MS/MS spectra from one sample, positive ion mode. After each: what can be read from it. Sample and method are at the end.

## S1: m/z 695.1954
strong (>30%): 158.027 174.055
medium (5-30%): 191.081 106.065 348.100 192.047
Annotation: Composition C32H35N6O8S2+; not identified further. Eluted at 2.4 min.
Peak formulas, by exact mass: 348.100 C8H22N5O6S2+ | 192.047 C10H10NOS+ | 191.081 C10H11N2O2+ | 174.055 C10H8NO2+ | 158.027 C6H8NO2S+ | 106.065 C7H8N+

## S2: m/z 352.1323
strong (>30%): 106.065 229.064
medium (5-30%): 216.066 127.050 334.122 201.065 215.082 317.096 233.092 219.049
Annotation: Best formula C16H21N3O4S as [M+H]+; not identified further. Eluted at 2.4 min.
Peak formulas, by exact mass: 334.122 C16H20N3O3S+ | 317.096 C16H17N2O3S+ | 233.092 C12H13N2O3+ | 229.064 C9H13N2O3S+ | 216.066 C12H10NO3+ | 215.082 C12H11N2O2+ | 201.065 C11H9N2O2+ | 127.050 C5H7N2O2+ | 106.065 C7H8N+

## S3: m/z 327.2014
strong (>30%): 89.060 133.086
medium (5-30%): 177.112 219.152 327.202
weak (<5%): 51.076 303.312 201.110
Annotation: heptaethylene glycol, OCCOCCOCCOCCOCCOCCOCCO; C14H30O8, [M+H]+. No standard was run. Eluted at 2.5 min.
Peak formulas, by exact mass: 327.202 C14H31O8+ precursor | 177.112 C8H17O4+ from *CCOCCOCCOCCO | 133.086 C6H13O3+ from *CCOCCOCCO | 89.060 C4H9O2+ from *CCOCCO
Chance of each structure for C14H30O8 [M+H]+: 0.96 heptaethylene glycol, OCCOCCOCCOCCOCCOCCOCCO | 0.04 something else

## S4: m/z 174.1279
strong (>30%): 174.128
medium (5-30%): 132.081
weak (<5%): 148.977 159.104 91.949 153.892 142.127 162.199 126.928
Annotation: Likely formula C12H15N ([M+H]+, ion C12H16N+). Eluted at 2.7 min.
Peak formulas, by exact mass: 174.128 C12H16N+ precursor | 159.104 C11H13N+• | 132.081 C9H10N+

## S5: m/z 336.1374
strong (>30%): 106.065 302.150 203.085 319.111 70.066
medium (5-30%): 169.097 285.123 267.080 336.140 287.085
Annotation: Likely formula C16H21N3O3S ([M+H]+, ion C16H22N3O3S+). Eluted at 3.0 min.
Peak formulas, by exact mass: 336.140 C16H22N3O3S+ precursor | 319.111 C16H19N2O3S+ | 302.150 C16H20N3O3+ | 287.085 C15H15N2O2S+ | 285.123 C16H17N2O3+ | 267.080 C12H15N2O3S+ | 203.085 C8H15N2O2S+ | 169.097 C8H13N2O2+ | 106.065 C7H8N+ | 70.066 C4H8N+

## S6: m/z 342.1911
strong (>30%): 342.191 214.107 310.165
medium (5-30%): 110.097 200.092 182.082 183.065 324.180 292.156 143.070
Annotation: Composition C17H28NO6+; not identified further. Eluted at 3.0 min.
Peak formulas, by exact mass: 342.191 C17H28NO6+ precursor | 324.180 C17H26NO5+ | 310.165 C16H24NO5+ | 214.107 C10H16NO4+ | 200.092 C9H14NO4+ | 183.065 C9H11O4+ | 182.082 C9H12NO3+ | 143.070 C7H11O3+ | 110.097 C7H12N+

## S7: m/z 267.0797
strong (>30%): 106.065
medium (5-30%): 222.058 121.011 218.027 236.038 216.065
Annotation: Composition C12H15N2O3S+; not identified further. Eluted at 3.0 min.
Peak formulas, by exact mass: 236.038 C11H10NO3S+ | 222.058 C11H12NO2S+ | 218.027 C11H8NO2S+ | 121.011 C7H5S+ | 106.065 C7H8N+

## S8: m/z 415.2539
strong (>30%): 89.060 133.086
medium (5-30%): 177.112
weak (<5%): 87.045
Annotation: Nonaethylene glycol, OCCOCCOCCOCCOCCOCCOCCOCCOCCO; C18H38O10, [M+H]+. No standard was run. Eluted at 3.1 min.
Peak formulas, by exact mass: 177.112 C8H17O4+ from *CCOCCOCCOCCO | 133.086 C6H13O3+ from *CCOCCOCCO | 89.060 C4H9O2+ from *CCOCCO | 87.045 C4H7O2+
Chance of each structure for C18H38O10 [M+H]+: 0.92 Nonaethylene glycol, OCCOCCOCCOCCOCCOCCOCCOCCOCCO | 0.08 something else

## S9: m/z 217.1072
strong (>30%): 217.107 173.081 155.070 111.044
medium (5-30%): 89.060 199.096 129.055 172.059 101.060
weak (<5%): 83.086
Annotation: Likely formula C10H16O5 ([M+H]+, ion C10H17O5+). Eluted at 3.6 min.
Peak formulas, by exact mass: 217.107 C10H17O5+ precursor | 199.096 C10H15O4+ | 173.081 C8H13O4+ | 155.070 C8H11O3+ | 129.055 C6H9O3+ | 111.044 C6H7O2+ | 101.060 C5H9O2+ | 89.060 C4H9O2+ | 83.086 C6H11+
Chance of each structure: 0.29 Lactone G (AA-DEG), O=C1CCCCC(=O)OCCOCCO1 as [M+H]+ | 0.05 bis(2-hydroxyethyl) hexanedioate, O=C(CCCCC(=O)OCCO)OCCO as [M+H-H2O]+ | 0.66 something else

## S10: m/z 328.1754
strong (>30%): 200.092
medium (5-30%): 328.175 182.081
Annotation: Likely formula C16H25NO6 ([M+H]+, ion C16H26NO6+). Eluted at 3.8 min.
Peak formulas, by exact mass: 328.175 C16H26NO6+ precursor | 200.092 C9H14NO4+ | 182.081 C9H12NO3+
Chance of each structure for C16H25NO6 [M+H]+: 0.48 COC(=O)C1(C(O)C2C=CCCC2)NC(=O)C(CCO)C1(C)O | 0.52 something else

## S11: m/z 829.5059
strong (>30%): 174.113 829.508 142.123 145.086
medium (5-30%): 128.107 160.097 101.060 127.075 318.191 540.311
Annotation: Likely formula C42H72N2O14 ([M+H]+, ion C42H73N2O14+). Likely class: Organooxygen compounds. Eluted at 3.8 min.
Peak formulas, by exact mass: 829.508 C42H73N2O14+ precursor | 318.191 C15H28NO6+ | 174.113 C8H16NO3+ | 160.097 C7H14NO3+ | 145.086 C7H13O3+ | 142.123 C8H16NO+ | 128.107 C7H14NO+ | 127.075 C7H11O2+ | 101.060 C5H9O2+
Chance of each structure for C42H72N2O14 [M+H]+: 0.11 CNC1CCC(OC2C=CC=CCC(C)OC(=O)CC(O)C(OC)C(OC3OC(C)C(OC4CC(C)(O)C(O)C(C)O4)C(N(C)C)C3O)C(CC=O)CC2C)OC1C (in silico) | 0.89 something else

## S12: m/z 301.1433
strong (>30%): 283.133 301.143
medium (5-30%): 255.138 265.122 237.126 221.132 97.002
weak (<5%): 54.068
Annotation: Composition C18H21O4+; not identified further. Eluted at 4.0 min.
Peak formulas, by exact mass: 301.143 C18H21O4+ precursor | 283.133 C18H19O3+ | 265.122 C18H17O2+ | 255.138 C17H19O2+ | 221.132 C17H17+

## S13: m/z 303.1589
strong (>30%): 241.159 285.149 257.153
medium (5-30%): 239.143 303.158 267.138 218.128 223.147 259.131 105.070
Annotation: Composition C18H23O4+; not identified further. Eluted at 4.0 min.
Peak formulas, by exact mass: 303.158 C18H23O4+ precursor | 285.149 C18H21O3+ | 267.138 C18H19O2+ | 257.153 C17H21O2+ | 241.159 C17H21O+ | 239.143 C17H19O+ | 223.147 C17H19+ | 105.070 C8H9+

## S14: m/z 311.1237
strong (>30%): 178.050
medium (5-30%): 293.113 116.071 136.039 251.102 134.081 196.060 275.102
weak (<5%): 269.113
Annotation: Likely formula C14H18N2O6 ([M+H]+, ion C14H19N2O6+). Eluted at 4.2 min.
Peak formulas, by exact mass: 293.113 C14H17N2O5+ | 275.102 C14H15N2O4+ | 269.113 C12H17N2O5+ | 251.102 C12H15N2O4+ | 196.060 C9H10NO4+ | 178.050 C9H8NO3+ | 136.039 C7H6NO2+ | 134.081 C5H12NO3+ | 116.071 C5H10NO2+
Chance of each structure for C14H18N2O6 [M+H]+: 0.14 COC(=O)C(NC(=O)c1cccc(NC(C)=O)c1O)C(C)O (in silico) | 0.86 something else

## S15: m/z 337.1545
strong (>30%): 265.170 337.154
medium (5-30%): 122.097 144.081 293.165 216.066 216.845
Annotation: Likely formula C20H20N2O3 ([M+H]+, ion C20H21N2O3+). Eluted at 4.2 min.
Peak formulas, by exact mass: 337.154 C20H21N2O3+ precursor | 293.165 C19H21N2O+ | 265.170 C18H21N2+ | 216.066 C12H10NO3+ | 144.081 C10H10N+ | 122.097 C8H12N+

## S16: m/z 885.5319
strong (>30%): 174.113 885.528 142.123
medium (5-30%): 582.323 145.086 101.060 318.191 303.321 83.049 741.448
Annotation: Likely formula C45H76N2O15 ([M+H]+, ion C45H77N2O15+). Eluted at 4.2 min.
Peak formulas, by exact mass: 885.528 C45H77N2O15+ precursor | 318.191 C15H28NO6+ | 174.113 C8H16NO3+ | 145.086 C7H13O3+ | 142.123 C8H16NO+ | 101.060 C5H9O2+ | 83.049 C5H7O+
Chance of each structure for C45H76N2O15 [M+H]+: 0.50 spiramycin II, COC1C(OC(C)=O)CC(=O)OC(C)CC=CC=CC(OC2CCC(N(C)C)C(C)O2)C(C)CC(CC=O)C1OC1OC(C)C(OC2CC(C)(O)C(O)C(C)O2)C(N(C)C)C1O | 0.08 COC1C(O)CC(=O)OC(C)CC=CC=CC(OC2CCC(N(C)C)C(C)O2)C(C)CC(CC=O)C1OC1OC(C)C(OC2CC(C)(O)C(O)C(C)O2)C(N(C)C)C1OC(C)=O | 0.42 something else

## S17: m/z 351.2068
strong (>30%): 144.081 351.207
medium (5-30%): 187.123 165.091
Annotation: Composition C22H27N2O2+; not identified further. Eluted at 4.5 min.
Peak formulas, by exact mass: 351.207 C22H27N2O2+ precursor | 187.123 C12H15N2+ | 165.091 C10H13O2+ | 144.081 C10H10N+

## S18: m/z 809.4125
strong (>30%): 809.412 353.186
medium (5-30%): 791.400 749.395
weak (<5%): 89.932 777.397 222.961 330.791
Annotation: Likely formula C46H56N4O9 ([M+H]+, ion C46H57N4O9+). Eluted at 4.5 min.
Peak formulas, by exact mass: 809.412 C46H57N4O9+ precursor | 791.400 C46H55N4O8+ | 353.186 C21H25N2O3+
Chance of each structure for C46H56N4O9 [M+H]+: 0.17 CCC1(O)CN2CCC34C(=Nc5ccccc53)C(C(=O)OC)(c3cc5c(cc3OC)N(C)C3C(O)(C(=O)OC)C(OC(C)=O)C6(CC)C=CCN7CCC53C76)CC(C2)C14 | 0.08 Leurosine, CCC12CN3CCc4c([nH]c5ccccc45)C(C(=O)OC)(c4cc5c(cc4OC)N(C)C4C(O)(C(=O)OC)C(OC(C)=O)C6(CC)C=CCN7CCC54C76)CC(C3)C1O2 | 0.07 CCC1(O)CC2CC(C(=O)OC)(c3cc4c(cc3OC)N(C)C3C(O)(C(=O)OC)C(OC(C)=O)C5(CC)C=CCN6CCC43C65)C3=Nc4ccccc4C34CCN(C1)C24 | 0.06 CCC12C=CCN3CCC4(c5cc(C6(C(=O)OC)CC7CN8CCC9(C6=Nc6ccccc69)C(CC)(C8)C7O)c(OC)cc5N(C)C4C(O)(C(=O)OC)C1OC(C)=O)C32 | 0.04 C=CC1(O)CC2CN(CCc3c([nH]c4ccccc34)C(C(=O)OC)(c3cc4c(cc3OC)N(C)C3C(O)(C(=O)OC)C(OC(C)=O)C5(CC)C=CCN6CCC43C65)C2)C1 | 0.58 something else

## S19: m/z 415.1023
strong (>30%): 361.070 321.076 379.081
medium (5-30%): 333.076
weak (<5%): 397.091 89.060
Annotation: Composition C21H19O9+; not identified further. Eluted at 4.8 min.
Peak formulas, by exact mass: 397.091 C21H17O8+ | 379.081 C21H15O7+ | 361.070 C21H13O6+ | 333.076 C20H13O5+ | 321.076 C19H13O5+ | 89.060 C4H9O2+

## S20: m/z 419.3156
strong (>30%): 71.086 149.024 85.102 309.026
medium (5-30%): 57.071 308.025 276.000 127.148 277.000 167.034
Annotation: Likely formula C26H42O4 ([M+H]+, ion C26H43O4+). Likely class: Benzene and substituted derivatives. Eluted at 4.9 min.
Peak formulas, by exact mass: 167.034 C8H7O4+ | 149.024 C8H5O3+ | 127.148 C9H19+ | 85.102 C6H13+ | 71.086 C5H11+ | 57.071 C4H9+
Chance of each structure for C26H42O4 [M+H]+: 0.30 Maxacalcitol, C=C1C(=CC=C2CCCC3(C)C2CCC3C(C)OCCC(C)(C)O)CC(O)CC1O | 0.09 Diisononyl phthalate, CC(C)CCCCCCOC(=O)c1ccccc1C(=O)OCCCCCCC(C)C | 0.06 bis(4,6-dimethylheptyl) benzene-1,2-dicarboxylate, CC(C)CC(C)CCCOC(=O)c1ccccc1C(=O)OCCCC(C)CC(C)C | 0.04 bis(4,5,5-trimethylhexyl) benzene-1,2-dicarboxylate, CC(CCCOC(=O)c1ccccc1C(=O)OCCCC(C)C(C)(C)C)C(C)(C)C | 0.04 Octyl decyl phthalate, CCCCCCCCCCOC(=O)c1ccccc1C(=O)OCCCCCCCC | 0.47 something else

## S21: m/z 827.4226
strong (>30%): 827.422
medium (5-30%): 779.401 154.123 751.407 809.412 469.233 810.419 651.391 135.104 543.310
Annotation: Likely formula C46H58N4O10 ([M+H]+, ion C46H59N4O10+). Eluted at 5.2 min.
Peak formulas, by exact mass: 827.422 C46H59N4O10+ precursor | 810.419 C46H58N4O9+• | 809.412 C46H57N4O9+ | 779.401 C45H55N4O8+ | 751.407 C44H55N4O7+ | 651.391 C40H51N4O4+ | 469.233 C26H33N2O6+ | 154.123 C9H16NO+ | 135.104 C9H13N+•
Chance of each structure for C46H58N4O10 [M+H]+: 0.43 CCC1(O)CC2CC(C(=O)OC)(c3cc4c(cc3OC)N(C)C3C(O)(C(=O)OC)C(OC(C)=O)C5(CC)C=CCN6CCC43C65)c3[nH]c4ccccc4c3CC[N+]([O-])(C2)C1 | 0.57 something else

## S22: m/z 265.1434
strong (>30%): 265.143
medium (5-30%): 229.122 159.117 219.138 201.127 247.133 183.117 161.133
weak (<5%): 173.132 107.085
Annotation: Composition C15H21O4+; not identified further. Likely class: Prenol lipids. Eluted at 5.3 min.
Peak formulas, by exact mass: 265.143 C15H21O4+ precursor | 247.133 C15H19O3+ | 229.122 C15H17O2+ | 219.138 C14H19O2+ | 201.127 C14H17O+ | 183.117 C14H15+ | 173.132 C13H17+ | 161.133 C12H17+ | 159.117 C12H15+ | 107.085 C8H11+

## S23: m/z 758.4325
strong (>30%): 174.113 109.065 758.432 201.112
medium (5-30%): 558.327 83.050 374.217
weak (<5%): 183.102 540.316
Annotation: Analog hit: Turimycin H-5 | COC1C(O)CC(=O)OC(C)CC=CC=CC(O)C(C)CC(CC=O)C1OC1OC(C)C(OC2CC(C)(O)C(OC(=O)CC(C)C)C(C)O2)C(N(C)C)C1O | [M+H]+ | delta -28.0313 | -C2H4. Likely C38H63NO14, observed as [M+H]+. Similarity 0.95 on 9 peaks. Eluted at 5.5 min.
Peak formulas, by exact mass: 758.432 C38H64NO14+ precursor | 558.327 C28H48NO10+ | 540.316 C28H46NO9+ | 201.112 C10H17O4+ | 183.102 C10H15O3+ | 174.113 C8H16NO3+ | 109.065 C7H9O+ | 83.050 C5H7O+

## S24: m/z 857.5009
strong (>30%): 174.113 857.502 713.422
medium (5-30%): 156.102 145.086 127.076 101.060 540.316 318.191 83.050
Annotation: Likely formula C43H72N2O15 ([M+H]+, ion C43H73N2O15+). Eluted at 5.5 min.
Peak formulas, by exact mass: 857.502 C43H73N2O15+ precursor | 713.422 C36H61N2O12+ | 540.316 C28H46NO9+ | 318.191 C15H28NO6+ | 174.113 C8H16NO3+ | 156.102 C8H14NO2+ | 145.086 C7H13O3+ | 127.076 C7H11O2+ | 101.060 C5H9O2+ | 83.050 C5H7O+

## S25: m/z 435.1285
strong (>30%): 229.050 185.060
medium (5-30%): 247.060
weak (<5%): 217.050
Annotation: Composition C21H23O10+; not identified further. Eluted at 5.9 min.
Peak formulas, by exact mass: 247.060 C13H11O5+ | 229.050 C13H9O4+ | 217.050 C12H9O4+ | 185.060 C12H9O2+

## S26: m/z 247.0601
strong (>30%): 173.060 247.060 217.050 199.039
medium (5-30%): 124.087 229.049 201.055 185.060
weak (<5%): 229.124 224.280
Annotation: Composition C13H11O5+; not identified further. Eluted at 5.9 min.
Peak formulas, by exact mass: 247.060 C13H11O5+ precursor | 229.049 C13H9O4+ | 217.050 C12H9O4+ | 201.055 C12H9O3+ | 199.039 C12H7O3+ | 185.060 C12H9O2+ | 173.060 C11H9O2+

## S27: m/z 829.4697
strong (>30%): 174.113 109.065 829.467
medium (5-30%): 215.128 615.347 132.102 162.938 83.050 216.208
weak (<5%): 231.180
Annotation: Composition C41H69N2O15+; not identified further. Eluted at 6.0 min.
Peak formulas, by exact mass: 829.467 C41H69N2O15+ precursor | 215.128 C11H19O4+ | 174.113 C8H16NO3+ | 132.102 C6H14NO2+ | 109.065 C7H9O+ | 83.050 C5H7O+

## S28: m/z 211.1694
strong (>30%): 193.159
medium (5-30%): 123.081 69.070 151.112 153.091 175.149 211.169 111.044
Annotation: Composition C13H23O2+; not identified further. Eluted at 6.0 min.
Peak formulas, by exact mass: 211.169 C13H23O2+ precursor | 193.159 C13H21O+ | 175.149 C13H19+ | 153.091 C9H13O2+ | 151.112 C10H15O+ | 123.081 C8H11O+ | 111.044 C6H7O2+ | 69.070 C5H9+

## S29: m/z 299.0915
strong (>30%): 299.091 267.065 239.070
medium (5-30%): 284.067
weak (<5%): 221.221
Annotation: Composition C17H15O5+; not identified further. Eluted at 6.1 min.
Peak formulas, by exact mass: 299.091 C17H15O5+ precursor | 267.065 C16H11O4+ | 239.070 C15H11O3+

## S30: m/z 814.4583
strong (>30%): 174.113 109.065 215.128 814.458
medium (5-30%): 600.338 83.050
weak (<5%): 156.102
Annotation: midecamycin, CCC(=O)OC1CC(=O)OC(C)CC=CC=CC(O)C(C)CC(CC=O)C(OC2OC(C)C(OC3CC(C)(O)C(OC(=O)CC)C(C)O3)C(N(C)C)C2O)C1OC or a close isomer (C41H67NO15, [M+H]+). Eluted at 6.2 min.
Peak formulas, by exact mass: 814.458 C41H68NO15+ precursor | 600.338 C30H50NO11+ | 215.128 C11H19O4+ | 174.113 C8H16NO3+ | 156.102 C8H14NO2+ | 109.065 C7H9O+ | 83.050 C5H7O+
Chance of each structure for C41H67NO15 [M+H]+: 0.12 Leucomycin V, 3-acetate 4B-butanoate, CCCC(=O)OC1C(C)OC(OC2C(C)OC(OC3C(CC=O)CC(C)C(O)C=CC=CCC(C)OC(=O)CC(OC(C)=O)C3OC)C(O)C2N(C)C)CC1(C)O | 0.09 COC1C(OC(C)=O)CC(=O)OC(C)CC=CC=CC(O)C(C)CC(CC=O)C1OC1OC(C)C(OC2CC(C)(O)C(OC(=O)C(C)C)C(C)O2)C(N(C)C)C1O (in silico) | 0.09 midecamycin, CCC(=O)OC1CC(=O)OC(C)CC=CC=CC(O)C(C)CC(CC=O)C(OC2OC(C)C(OC3CC(C)(O)C(OC(=O)CC)C(C)O3)C(N(C)C)C2O)C1OC | 0.06 CCCC(=O)OC1C(C)OC(OC2C(C)OC(OC3C(CC=O)CC(C)C(OC(C)=O)C=CC=CCC(C)OC(=O)CC(O)C3OC)C(O)C2N(C)C)CC1(C)O | 0.64 something else

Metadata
MS platform: Q Exactive HF
Preparation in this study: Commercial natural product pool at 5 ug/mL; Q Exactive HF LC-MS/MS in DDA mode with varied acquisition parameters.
Sample: dose: 5 ug/mL; method: DDA, NCE 20; material: commercial natural products pool
Dataset: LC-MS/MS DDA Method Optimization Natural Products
